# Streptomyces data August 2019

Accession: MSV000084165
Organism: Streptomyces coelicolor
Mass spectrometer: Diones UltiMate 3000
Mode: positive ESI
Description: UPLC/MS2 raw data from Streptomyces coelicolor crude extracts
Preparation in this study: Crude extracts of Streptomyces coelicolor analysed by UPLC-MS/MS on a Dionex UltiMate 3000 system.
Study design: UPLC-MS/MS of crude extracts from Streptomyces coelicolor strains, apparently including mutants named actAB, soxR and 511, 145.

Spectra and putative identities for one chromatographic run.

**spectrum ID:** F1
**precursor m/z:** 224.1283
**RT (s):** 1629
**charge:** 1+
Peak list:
136.075; 9 C8H10NO+ loss of C4H8O2 | 148.076; 7 C9H10NO+ loss of C3H8O2 | 164.107; 42 C10H14NO+ loss of C2H4O2 | 182.117; 100 C10H16NO2+ loss of C2H2O | 183.101; 75 C10H15O3+ loss of C2H3N | 206.118; 15 C12H16NO2+ loss of H2O | 224.128; 30 C12H18NO3+ precursor
Ion formula C12H18NO3+; adduct and structure open.

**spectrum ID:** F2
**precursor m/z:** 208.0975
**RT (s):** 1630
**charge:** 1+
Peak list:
120.081; 100 C8H10N+ phenylalanine immonium | 121.028; 10 | 136.075; 13 | 148.076; 7 | 149.060; 4 C9H9O2+ from *C(Cc1ccccc1)C(=O)O | 162.091; 21 C10H12NO+ loss of CH2O2 | 166.086; 44 C9H12NO2+ loss of C2H2O | 190.122; 9
208.096; 4 C11H14NO3+ precursor
Putatively N-acetylphenylalanine (C11H13NO3, [M+H]+): CC(=O)NC(Cc1ccccc1)C(=O)O

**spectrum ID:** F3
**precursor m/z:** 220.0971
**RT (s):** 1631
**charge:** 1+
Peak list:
85.029; 3 C4H5O2+ | 90.055; 3 C3H8NO2+ | 136.075; 8 C8H10NO+ loss of C4H4O2 | 146.096; 7 C10H12N+ loss of C2H2O3 | 162.055; 41 C9H8NO2+ loss of C3H6O | 174.091; 58 C11H12NO+ loss of CH2O2 | 202.086; 15 C12H12NO2+ loss of H2O | 220.096; 100 C12H14NO3+ precursor
Ion formula C12H14NO3+; adduct and structure open.

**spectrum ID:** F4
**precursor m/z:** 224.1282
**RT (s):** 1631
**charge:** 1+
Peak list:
96.081; 4 C6H10N+ | 136.075; 5 C8H10NO+ loss of C4H8O2 | 148.076; 5 C9H10NO+ loss of C3H8O2 | 164.071; 5 C9H10NO2+ loss of C3H8O | 164.107; 36 C10H14NO+ loss of C2H4O2 | 182.117; 84 C10H16NO2+ loss of C2H2O | 183.101; 100 C10H15O3+ loss of C2H3N | 206.118; 16 C12H16NO2+ loss of H2O
224.127; 29 C12H18NO3+ precursor
Ion formula C12H18NO3+; adduct and structure open.

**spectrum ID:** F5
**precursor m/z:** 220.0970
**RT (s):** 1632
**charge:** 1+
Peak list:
85.029; 4 C4H5O2+ | 136.075; 9 C8H10NO+ loss of C4H4O2 | 146.096; 6 C10H12N+ loss of C2H2O3 | 162.054; 42 C9H8NO2+ loss of C3H6O | 174.091; 64 C11H12NO+ loss of CH2O2 | 202.086; 13 C12H12NO2+ loss of H2O | 220.096; 100 C12H14NO3+ precursor
Ion formula C12H14NO3+; adduct and structure open.
